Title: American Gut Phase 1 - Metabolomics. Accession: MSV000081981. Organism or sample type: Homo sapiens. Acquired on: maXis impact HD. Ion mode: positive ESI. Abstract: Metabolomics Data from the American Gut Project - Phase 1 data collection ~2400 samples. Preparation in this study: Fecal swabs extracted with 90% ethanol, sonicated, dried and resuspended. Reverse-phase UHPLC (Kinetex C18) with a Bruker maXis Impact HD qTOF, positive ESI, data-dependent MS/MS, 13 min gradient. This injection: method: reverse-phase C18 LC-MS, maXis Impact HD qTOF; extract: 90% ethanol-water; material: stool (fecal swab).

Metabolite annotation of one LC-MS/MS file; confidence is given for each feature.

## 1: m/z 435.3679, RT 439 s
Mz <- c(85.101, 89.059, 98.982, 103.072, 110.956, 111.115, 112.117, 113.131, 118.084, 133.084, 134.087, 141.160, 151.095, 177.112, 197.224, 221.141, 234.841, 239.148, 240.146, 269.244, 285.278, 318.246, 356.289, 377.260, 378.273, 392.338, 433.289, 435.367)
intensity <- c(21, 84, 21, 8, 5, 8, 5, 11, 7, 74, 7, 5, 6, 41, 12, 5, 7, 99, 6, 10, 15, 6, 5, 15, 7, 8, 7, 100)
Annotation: Ion C24H51O6+, likely [M+H]+ of C24H50O6; structure open. Class: Organooxygen compounds. Confidence 0.94.
Chance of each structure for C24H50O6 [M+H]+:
- CCCCCCCCCCCCCCOCCOCCOCCOCCOCCO: 0.47
- something else: 0.53
Fragment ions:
- 85.101 C6H13+
- 111.115 C8H15+
- 113.131 C8H17+
- 151.095 C6H15O4+
- 197.224 C14H29+
- 239.148 C10H23O6+ (C14H28 lost)
- 285.278 C18H37O2+ (C6H14O4 lost)
- 435.367 C24H51O6+ precursor

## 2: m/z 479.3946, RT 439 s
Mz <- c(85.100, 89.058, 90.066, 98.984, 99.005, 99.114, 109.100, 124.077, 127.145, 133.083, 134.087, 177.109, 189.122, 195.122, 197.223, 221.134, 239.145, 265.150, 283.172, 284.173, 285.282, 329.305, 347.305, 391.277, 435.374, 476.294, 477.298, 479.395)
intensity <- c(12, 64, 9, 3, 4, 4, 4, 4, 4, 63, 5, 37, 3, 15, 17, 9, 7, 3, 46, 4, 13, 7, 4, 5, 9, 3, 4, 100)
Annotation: Ion C26H55O7+, likely [M+H]+ of C26H54O7; structure open. Class: Organooxygen compounds. Confidence 0.96.
Chance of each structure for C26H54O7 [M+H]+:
- 3,6,9,12,15,18-Hexaoxadotriacontan-1-ol, CCCCCCCCCCCCCCOCCOCCOCCOCCOCCOCCO: 0.47
- something else: 0.53
Fragment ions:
- 85.100 C6H13+
- 109.100 C8H13+
- 127.145 C9H19+
- 177.109 C8H17O4+
- 195.122 C8H19O5+
- 197.223 C14H29+
- 239.145 C10H23O6+
- 283.172 C12H27O7+ (C14H28 lost)
- 329.305 C20H41O3+ (C6H14O4 lost)
- 479.395 C26H55O7+ precursor

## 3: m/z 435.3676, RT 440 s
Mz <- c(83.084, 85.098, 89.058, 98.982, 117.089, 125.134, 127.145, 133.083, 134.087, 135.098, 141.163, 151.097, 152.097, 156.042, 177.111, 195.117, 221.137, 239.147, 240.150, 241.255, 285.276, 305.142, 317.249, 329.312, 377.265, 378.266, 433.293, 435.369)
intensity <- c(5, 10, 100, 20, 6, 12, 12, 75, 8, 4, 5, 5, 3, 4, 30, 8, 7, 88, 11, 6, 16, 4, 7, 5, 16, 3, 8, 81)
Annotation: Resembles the [M+H]+ spectrum of Laureth-5 (CCCCCCCCCCCCOCCOCCOCCOCCOCCO, m/z 407.3367); the precursor differs by +C2H4. Formula C24H50O6, [M+H]+. The scaffold is a hypothesis.
Fragment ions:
- 117.089 C6H13O2+
- 127.145 C9H19+
- 141.163 C10H21+
- 151.097 C6H15O4+
- 239.147 C10H23O6+ (C14H28 lost)
- 435.369 C24H51O6+ precursor

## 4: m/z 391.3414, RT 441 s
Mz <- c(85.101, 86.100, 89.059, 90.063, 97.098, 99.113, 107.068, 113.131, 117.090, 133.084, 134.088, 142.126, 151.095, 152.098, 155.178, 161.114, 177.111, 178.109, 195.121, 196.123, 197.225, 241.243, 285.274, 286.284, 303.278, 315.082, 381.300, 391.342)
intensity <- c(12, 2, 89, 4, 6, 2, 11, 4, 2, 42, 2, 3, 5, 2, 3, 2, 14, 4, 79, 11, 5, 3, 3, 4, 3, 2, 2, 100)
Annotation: Ion formula C22H47O5+; adduct and structure open. Class: Organooxygen compounds. Confidence 1.00.
Fragment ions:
- 85.101 C6H13+
- 107.068 C4H11O3+
- 113.131 C8H17+
- 151.095 C6H15O4+
- 195.121 C8H19O5+ (C14H28 lost)
- 197.225 C14H29+ (C8H18O5 lost)
- 391.342 C22H47O5+ precursor

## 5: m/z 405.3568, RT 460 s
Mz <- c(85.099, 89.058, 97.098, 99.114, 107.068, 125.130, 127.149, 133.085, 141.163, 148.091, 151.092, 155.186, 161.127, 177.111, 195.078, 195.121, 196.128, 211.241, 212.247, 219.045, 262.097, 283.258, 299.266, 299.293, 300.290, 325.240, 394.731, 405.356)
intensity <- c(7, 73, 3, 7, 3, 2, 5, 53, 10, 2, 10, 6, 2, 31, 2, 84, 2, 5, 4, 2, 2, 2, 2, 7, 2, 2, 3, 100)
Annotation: Ion formula C23H49O5+; adduct and structure open. Class: Organooxygen compounds. Confidence 0.95.
Fragment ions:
- 85.099 C6H13+
- 127.149 C9H19+
- 141.163 C10H21+
- 195.121 C8H19O5+
- 211.241 C15H31+ (C8H18O5 lost)
- 299.293 C19H39O2+ (C4H10O3 lost)
- 405.356 C23H49O5+ precursor

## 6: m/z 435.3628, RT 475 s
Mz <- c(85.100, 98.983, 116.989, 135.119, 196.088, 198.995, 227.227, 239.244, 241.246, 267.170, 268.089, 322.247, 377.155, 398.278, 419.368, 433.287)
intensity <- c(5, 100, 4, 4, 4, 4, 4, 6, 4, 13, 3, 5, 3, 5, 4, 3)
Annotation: Ion C24H52O4P+, likely [M+H]+ of C24H51O4P; structure open. Class: Organic phosphoric acids and derivatives. Confidence 0.96.
Chance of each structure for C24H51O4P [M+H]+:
- dodecyl dihexyl phosphate, CCCCCCCCCCCCOP(=O)(OCCCCCC)OCCCCCC: 0.12
- didodecyl hydrogen phosphate, CCCCCCCCCCCCOP(=O)(O)OCCCCCCCCCCCC: 0.07
- bis(10-methylundecyl) hydrogen phosphate, CC(C)CCCCCCCCCOP(=O)(O)OCCCCCCCCCC(C)C: 0.04
- Tris(2-ethylhexyl)phosphate, CCCCC(CC)COP(=O)(OCC(CC)CCCC)OCC(CC)CCCC: 0.04
- something else: 0.73
Fragment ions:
- 85.100 C6H13+
- 98.983 H4O4P+
- 267.170 C12H28O4P+ (C12H24 lost)

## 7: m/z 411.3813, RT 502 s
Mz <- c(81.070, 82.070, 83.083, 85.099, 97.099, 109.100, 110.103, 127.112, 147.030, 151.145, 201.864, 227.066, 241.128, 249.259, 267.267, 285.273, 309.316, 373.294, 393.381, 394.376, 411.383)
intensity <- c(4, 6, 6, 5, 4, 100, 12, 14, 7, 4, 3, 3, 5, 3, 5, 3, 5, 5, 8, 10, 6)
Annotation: Ion formula C26H51O3+; adduct and structure open. Class: Fatty Acyls. Confidence 1.00.
Fragment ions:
- 81.070 C6H9+
- 83.083 C6H11+
- 85.099 C6H13+
- 97.099 C7H13+
- 109.100 C8H13+
- 127.112 C8H15O+
- 267.267 C18H35O+ (C8H16O2 lost)
- 309.316 C21H41O+ (C5H10O2 lost)
- 411.383 C26H51O3+ precursor

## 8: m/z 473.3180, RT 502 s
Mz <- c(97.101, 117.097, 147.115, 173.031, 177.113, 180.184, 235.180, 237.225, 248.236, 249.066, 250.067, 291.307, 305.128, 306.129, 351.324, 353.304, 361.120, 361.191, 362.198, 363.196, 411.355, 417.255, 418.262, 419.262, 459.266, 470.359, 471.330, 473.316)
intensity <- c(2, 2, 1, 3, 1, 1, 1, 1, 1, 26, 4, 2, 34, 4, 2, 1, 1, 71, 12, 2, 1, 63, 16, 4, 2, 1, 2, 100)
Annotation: Ion C29H46O3P+, likely [M+H]+ of C29H45O3P; structure open. Class: Benzene and substituted derivatives. Confidence 0.92.
Chance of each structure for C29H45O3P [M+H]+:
- CC(C)(C)c1ccc(OP(C)(=O)Oc2ccc(C(C)(C)C)cc2C(C)(C)C)c(C(C)(C)C)c1: 0.25
- bis(2,4-ditert-butylphenyl) methyl phosphite, COP(Oc1ccc(C(C)(C)C)cc1C(C)(C)C)Oc1ccc(C(C)(C)C)cc1C(C)(C)C: 0.14
- Cc1cc(C(C)(C)C)c(OP(O)Oc2ccc(C(C)(C)C)cc2C(C)(C)C)c(C(C)(C)C)c1: 0.11
- something else: 0.50
Fragment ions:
- 305.128 C17H22O3P+ (C12H24 lost)
- 361.191 C21H30O3P+ (C8H16 lost)
- 417.255 C25H38O3P+ (C4H8 lost)
- 473.316 C29H46O3P+ precursor
